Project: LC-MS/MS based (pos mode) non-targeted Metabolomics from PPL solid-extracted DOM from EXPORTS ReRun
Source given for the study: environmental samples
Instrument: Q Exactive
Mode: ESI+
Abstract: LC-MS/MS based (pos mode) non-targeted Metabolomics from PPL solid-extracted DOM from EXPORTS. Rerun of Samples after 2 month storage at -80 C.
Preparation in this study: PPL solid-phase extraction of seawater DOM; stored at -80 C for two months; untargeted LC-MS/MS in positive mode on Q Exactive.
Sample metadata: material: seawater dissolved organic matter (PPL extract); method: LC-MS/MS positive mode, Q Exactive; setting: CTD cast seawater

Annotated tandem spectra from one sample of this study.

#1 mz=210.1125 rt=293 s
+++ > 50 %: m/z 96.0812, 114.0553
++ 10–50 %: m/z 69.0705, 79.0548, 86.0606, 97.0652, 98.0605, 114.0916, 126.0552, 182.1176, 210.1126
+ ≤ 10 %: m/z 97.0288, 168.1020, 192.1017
The ion is C11H16NO3+.
Annotated peaks: 69.0705: C5H9+ loss of C6H7NO3; 79.0548: C6H7+ loss of C5H9NO3; 86.0606: C4H8NO+ loss of C7H8O2; 96.0812: C6H10N+ loss of C5H6O3; 97.0288: C5H5O2+ loss of C6H11NO; 97.0652: C6H9O+ loss of C5H7NO2; 98.0605: C5H8NO+ loss of C6H8O2; 114.0553: C5H8NO2+ loss of C6H8O; 114.0916: C6H12NO+ loss of C5H4O2; 126.0552: C6H8NO2+ loss of C5H8O; 168.1020: C9H14NO2+ loss of C2H2O; 182.1176: C10H16NO2+ loss of CO; 192.1017: C11H14NO2+ loss of H2O; 210.1126: precursor

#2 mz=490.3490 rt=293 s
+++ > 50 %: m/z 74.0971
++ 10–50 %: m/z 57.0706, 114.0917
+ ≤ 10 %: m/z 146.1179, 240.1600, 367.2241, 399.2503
The ion is C24H48N3O7+. Another ion of the same compound would help confirm this.
Annotated peaks: 57.0706: C4H9+; 74.0971: C4H12N+; 114.0917: C6H12NO+; 146.1179: C7H16NO2+; 240.1600: C13H22NO3+

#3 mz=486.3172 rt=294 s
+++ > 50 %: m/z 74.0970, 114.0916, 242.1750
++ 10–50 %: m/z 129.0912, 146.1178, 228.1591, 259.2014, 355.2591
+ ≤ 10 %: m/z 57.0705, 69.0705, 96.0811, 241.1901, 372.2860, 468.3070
Likely formula C24H43N3O7 ([M+H]+, ion C24H44N3O7+).
Chance of each structure for C24H43N3O7 [M+H]+: COC(=O)CCCCCNC(=O)CCCCCNC(=O)CCCCCNC(=O)CCCC(=O)O (in silico), p=0.16; O=C(O)CCCCCNC(=O)CCCCCNC(=O)CCCCCNC(=O)CCCCC(=O)O, p=0.05; something else, p=0.79
Annotated peaks: 57.0705: C4H9+; 69.0705: C5H9+; 74.0970: C4H12N+; 96.0811: C6H10N+; 114.0916: C6H12NO+; 129.0912: C7H13O2+; 146.1178: C7H16NO2+; 228.1591: C12H22NO3+; 242.1750: C13H24NO3+; 259.2014: C13H27N2O3+; 372.2860: C19H38N3O4+ loss of C5H6O3; 468.3070: C24H42N3O6+ loss of H2O

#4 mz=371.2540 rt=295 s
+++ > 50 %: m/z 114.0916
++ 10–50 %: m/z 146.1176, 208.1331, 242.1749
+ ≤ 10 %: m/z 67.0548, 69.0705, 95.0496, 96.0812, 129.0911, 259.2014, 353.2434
Likely formula C19H34N2O5 ([M+H]+, ion C19H35N2O5+).
Annotated peaks: 67.0548: C5H7+; 69.0705: C5H9+; 95.0496: C6H7O+; 96.0812: C6H10N+; 114.0916: C6H12NO+; 129.0911: C7H13O2+; 146.1176: C7H16NO2+; 208.1331: C12H18NO2+ loss of C7H17NO3; 242.1749: C13H24NO3+ loss of C6H11NO2; 259.2014: C13H27N2O3+ loss of C6H8O2

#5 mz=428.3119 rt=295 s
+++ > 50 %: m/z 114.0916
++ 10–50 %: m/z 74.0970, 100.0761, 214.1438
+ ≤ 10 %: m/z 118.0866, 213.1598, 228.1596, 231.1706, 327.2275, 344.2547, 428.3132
The ion is C22H42N3O5+.
Annotated peaks: 74.0970: C4H12N+; 100.0761: C5H10NO+; 114.0916: C6H12NO+; 118.0866: C5H12NO2+; 213.1598: C11H21N2O2+; 214.1438: C11H20NO3+; 228.1596: C12H22NO3+; 231.1706: C11H23N2O3+ loss of C11H19NO2; 344.2547: C17H34N3O4+ loss of C5H8O; 428.3132: precursor

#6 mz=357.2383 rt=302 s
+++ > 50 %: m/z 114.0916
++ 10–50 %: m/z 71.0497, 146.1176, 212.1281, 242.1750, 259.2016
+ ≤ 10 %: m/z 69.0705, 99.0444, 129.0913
Likely formula C18H32N2O5 ([M+H]+, ion C18H33N2O5+). Class: Fatty Acyls.
Chance of each structure for C18H32N2O5 [M+H]+: COC(=O)CCCCCNC(=O)CCCCCNC(=O)CCC(C)=O (in silico), p=0.10; something else, p=0.90
Annotated peaks: 69.0705: C5H9+; 71.0497: C4H7O+; 99.0444: C5H7O2+; 114.0916: C6H12NO+; 129.0913: C7H13O2+; 146.1176: C7H16NO2+; 212.1281: C11H18NO3+ loss of C7H15NO2; 242.1750: C13H24NO3+ loss of C5H9NO2; 259.2016: C13H27N2O3+ loss of C5H6O2

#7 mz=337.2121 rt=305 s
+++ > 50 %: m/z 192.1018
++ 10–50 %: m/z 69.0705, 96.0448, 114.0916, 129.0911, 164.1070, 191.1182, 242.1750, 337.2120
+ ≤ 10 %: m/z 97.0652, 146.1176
Likely formula C18H28N2O4 ([M+H]+, ion C18H29N2O4+).
Annotated peaks: 69.0705: C5H9+; 96.0448: C5H6NO+; 97.0652: C6H9O+; 114.0916: C6H12NO+; 129.0911: C7H13O2+; 146.1176: C7H16NO2+ loss of C11H13NO2; 164.1070: C10H14NO+ loss of C8H15NO3; 191.1182: C11H15N2O+ loss of C7H14O3; 192.1018: C11H14NO2+ loss of C7H15NO2; 242.1750: C13H24NO3+ loss of C5H5NO; 337.2120: precursor

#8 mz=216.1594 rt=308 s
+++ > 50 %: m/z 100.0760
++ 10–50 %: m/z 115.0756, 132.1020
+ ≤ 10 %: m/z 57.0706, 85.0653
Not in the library, but it fragments like Val-C5:0 (CCCCC(=O)NC(C(=O)O)C(C)C) offset by +14.0157 = +CH2. Likely C11H21NO3, observed as [M+H]+. Suggests one more CH2 (methylated form or homolog).
Annotated peaks: 57.0706: C4H9+ loss of C7H13NO3; 85.0653: C5H9O+ loss of C6H13NO2; 100.0760: C5H10NO+ loss of C6H12O2; 115.0756: C6H11O2+ loss of C5H11NO; 132.1020: C6H14NO2+ loss of C5H8O

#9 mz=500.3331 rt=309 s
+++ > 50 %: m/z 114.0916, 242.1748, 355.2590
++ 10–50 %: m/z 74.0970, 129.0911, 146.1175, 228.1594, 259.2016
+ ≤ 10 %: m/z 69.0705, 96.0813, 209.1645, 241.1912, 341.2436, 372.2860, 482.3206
Likely formula C25H45N3O7 ([M+H]+, ion C25H46N3O7+).
Annotated peaks: 69.0705: C5H9+; 74.0970: C4H12N+; 96.0813: C6H10N+; 114.0916: C6H12NO+; 129.0911: C7H13O2+; 146.1175: C7H16NO2+; 209.1645: C12H21N2O+; 228.1594: C12H22NO3+; 241.1912: C13H25N2O2+; 242.1748: C13H24NO3+; 259.2016: C13H27N2O3+; 341.2436: C18H33N2O4+ loss of C7H13NO3; 372.2860: C19H38N3O4+ loss of C6H8O3

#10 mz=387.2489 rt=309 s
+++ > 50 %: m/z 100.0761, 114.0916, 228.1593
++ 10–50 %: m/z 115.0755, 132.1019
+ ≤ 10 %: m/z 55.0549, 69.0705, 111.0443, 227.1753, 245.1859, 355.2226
Likely formula C19H34N2O6 ([M+H]+, ion C19H35N2O6+).
Annotated peaks: 55.0549: C4H7+; 69.0705: C5H9+; 100.0761: C5H10NO+; 111.0443: C6H7O2+; 114.0916: C6H12NO+; 115.0755: C6H11O2+; 132.1019: C6H14NO2+; 227.1753: C12H23N2O2+ loss of C7H12O4; 228.1593: C12H22NO3+ loss of C7H13NO3; 245.1859: C12H25N2O3+ loss of C7H10O3

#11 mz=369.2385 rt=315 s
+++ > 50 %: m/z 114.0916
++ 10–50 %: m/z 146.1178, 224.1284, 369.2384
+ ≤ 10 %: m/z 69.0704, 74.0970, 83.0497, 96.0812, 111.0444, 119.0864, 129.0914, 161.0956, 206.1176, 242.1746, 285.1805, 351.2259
The ion is C19H33N2O5+. Possibly formed in the source.
Annotated peaks: 69.0704: C5H9+; 74.0970: C4H12N+; 83.0497: C5H7O+; 96.0812: C6H10N+; 111.0444: C6H7O2+; 114.0916: C6H12NO+; 119.0864: C9H11+; 129.0914: C7H13O2+; 146.1178: C7H16NO2+; 161.0956: C11H13O+; 206.1176: C12H16NO2+ loss of C7H17NO3; 224.1284: C12H18NO3+ loss of C7H15NO2; 369.2384: precursor

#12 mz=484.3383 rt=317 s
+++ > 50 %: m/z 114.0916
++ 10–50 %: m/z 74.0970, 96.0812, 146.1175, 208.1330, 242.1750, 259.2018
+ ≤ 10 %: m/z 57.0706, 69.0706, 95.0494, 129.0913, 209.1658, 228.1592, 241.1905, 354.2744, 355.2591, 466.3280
Likely formula C25H45N3O6 ([M+H]+, ion C25H46N3O6+).
Annotated peaks: 57.0706: C4H9+; 69.0706: C5H9+; 74.0970: C4H12N+; 95.0494: C6H7O+; 96.0812: C6H10N+; 114.0916: C6H12NO+; 129.0913: C7H13O2+; 146.1175: C7H16NO2+; 208.1330: C12H18NO2+; 209.1658: C12H21N2O+; 228.1592: C12H22NO3+; 242.1750: C13H24NO3+; 259.2018: C13H27N2O3+; 466.3280: C25H44N3O5+ loss of H2O

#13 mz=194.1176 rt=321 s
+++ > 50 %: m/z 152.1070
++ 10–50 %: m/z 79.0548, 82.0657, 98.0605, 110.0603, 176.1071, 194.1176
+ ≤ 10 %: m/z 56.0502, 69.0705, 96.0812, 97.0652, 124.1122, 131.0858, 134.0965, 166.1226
The ion is C11H16NO2+.
Annotated peaks: 56.0502: C3H6N+ loss of C8H10O2; 69.0705: C5H9+ loss of C6H7NO2; 79.0548: C6H7+ loss of C5H9NO2; 82.0657: C5H8N+ loss of C6H8O2; 96.0812: C6H10N+ loss of C5H6O2; 97.0652: C6H9O+ loss of C5H7NO; 98.0605: C5H8NO+ loss of C6H8O; 110.0603: C6H8NO+ loss of C5H8O; 124.1122: C8H14N+ loss of C3H2O2; 131.0858: C10H11+ loss of CH5NO2; 134.0965: C9H12N+ loss of C2H4O2; 152.1070: C9H14NO+ loss of C2H2O; 166.1226: C10H16NO+ loss of CO; 176.1071: C11H14NO+ loss of H2O; 194.1176: precursor

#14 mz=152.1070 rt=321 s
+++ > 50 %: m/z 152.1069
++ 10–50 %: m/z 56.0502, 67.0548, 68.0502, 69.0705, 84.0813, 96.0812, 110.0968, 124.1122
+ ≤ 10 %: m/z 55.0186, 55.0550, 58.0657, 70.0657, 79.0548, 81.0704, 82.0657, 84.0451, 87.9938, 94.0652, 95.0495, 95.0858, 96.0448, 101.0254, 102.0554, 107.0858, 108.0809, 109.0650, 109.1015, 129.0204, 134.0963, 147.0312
The ion is C9H14NO+.
Annotated peaks: 55.0186: C3H3O+ loss of C6H11N; 55.0550: C4H7+ loss of C5H7NO; 56.0502: C3H6N+ loss of C6H8O; 58.0657: C3H8N+ loss of C6H6O; 67.0548: C5H7+ loss of C4H7NO; 68.0502: C4H6N+ loss of C5H8O; 69.0705: C5H9+ loss of C4H5NO; 70.0657: C4H8N+ loss of C5H6O; 79.0548: C6H7+ loss of C3H7NO; 81.0704: C6H9+ loss of C3H5NO; 82.0657: C5H8N+ loss of C4H6O; 84.0451: C4H6NO+ loss of C5H8; 84.0813: C5H10N+ loss of C4H4O; 94.0652: C6H8N+ loss of C3H6O; 95.0495: C6H7O+ loss of C3H7N; 95.0858: C7H11+ loss of C2H3NO; 96.0448: C5H6NO+ loss of C4H8; 96.0812: C6H10N+ loss of C3H4O; 107.0858: C8H11+ loss of CH3NO; 108.0809: C7H10N+ loss of C2H4O; 109.0650: C7H9O+ loss of C2H5N; 109.1015: C8H13+ loss of HNCO; 110.0968: C7H12N+ loss of C2H2O; 124.1122: C8H14N+ loss of CO; 134.0963: C9H12N+ loss of H2O; 152.1069: precursor

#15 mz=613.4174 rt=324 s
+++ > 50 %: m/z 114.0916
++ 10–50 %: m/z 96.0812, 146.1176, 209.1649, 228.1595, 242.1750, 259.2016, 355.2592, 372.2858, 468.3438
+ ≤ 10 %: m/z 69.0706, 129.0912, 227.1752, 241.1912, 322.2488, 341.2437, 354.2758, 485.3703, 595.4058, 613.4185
Likely formula C31H56N4O8 ([M+H]+, ion C31H57N4O8+).
Annotated peaks: 69.0706: C5H9+; 96.0812: C6H10N+; 114.0916: C6H12NO+; 129.0912: C7H13O2+; 146.1176: C7H16NO2+; 209.1649: C12H21N2O+; 227.1752: C12H23N2O2+; 228.1595: C12H22NO3+; 241.1912: C13H25N2O2+; 242.1750: C13H24NO3+; 259.2016: C13H27N2O3+; 341.2437: C18H33N2O4+; 354.2758: C19H36N3O3+; 355.2592: C19H35N2O4+; 372.2858: C19H38N3O4+; 468.3438: C25H46N3O5+ loss of C6H11NO3; 485.3703: C25H49N4O5+ loss of C6H8O3; 613.4185: precursor

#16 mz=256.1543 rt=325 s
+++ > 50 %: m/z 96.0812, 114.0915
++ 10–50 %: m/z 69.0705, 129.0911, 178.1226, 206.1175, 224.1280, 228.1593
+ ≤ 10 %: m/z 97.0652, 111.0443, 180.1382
The ion is C13H22NO4+.
Annotated peaks: 69.0705: C5H9+ loss of C8H13NO4; 96.0812: C6H10N+ loss of C7H12O4; 97.0652: C6H9O+ loss of C7H13NO3; 111.0443: C6H7O2+ loss of C7H15NO2; 114.0915: C6H12NO+ loss of C7H10O3; 129.0911: C7H13O2+ loss of C6H9NO2; 178.1226: C11H16NO+ loss of C2H6O3; 180.1382: C11H18NO+ loss of C2H4O3; 206.1175: C12H16NO2+ loss of CH6O2; 224.1280: C12H18NO3+ loss of CH4O; 228.1593: C12H22NO3+ loss of CO

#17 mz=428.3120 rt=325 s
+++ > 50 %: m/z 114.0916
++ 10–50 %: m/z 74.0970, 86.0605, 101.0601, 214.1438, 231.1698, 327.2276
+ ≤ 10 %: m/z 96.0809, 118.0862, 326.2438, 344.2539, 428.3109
Likely formula C22H41N3O5 ([M+H]+, ion C22H42N3O5+). Class: Fatty Acyls.
Annotated peaks: 74.0970: C4H12N+; 86.0605: C4H8NO+; 96.0809: C6H10N+; 101.0601: C5H9O2+; 114.0916: C6H12NO+; 118.0862: C5H12NO2+; 214.1438: C11H20NO3+; 326.2438: C17H32N3O3+ loss of C5H10O2; 428.3109: precursor

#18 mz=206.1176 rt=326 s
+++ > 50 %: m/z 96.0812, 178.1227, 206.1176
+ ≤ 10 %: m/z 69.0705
The ion is C12H16NO2+.
Annotated peaks: 69.0705: C5H9+ loss of C7H7NO2; 96.0812: C6H10N+ loss of C6H6O2; 178.1227: C11H16NO+ loss of CO; 206.1176: precursor
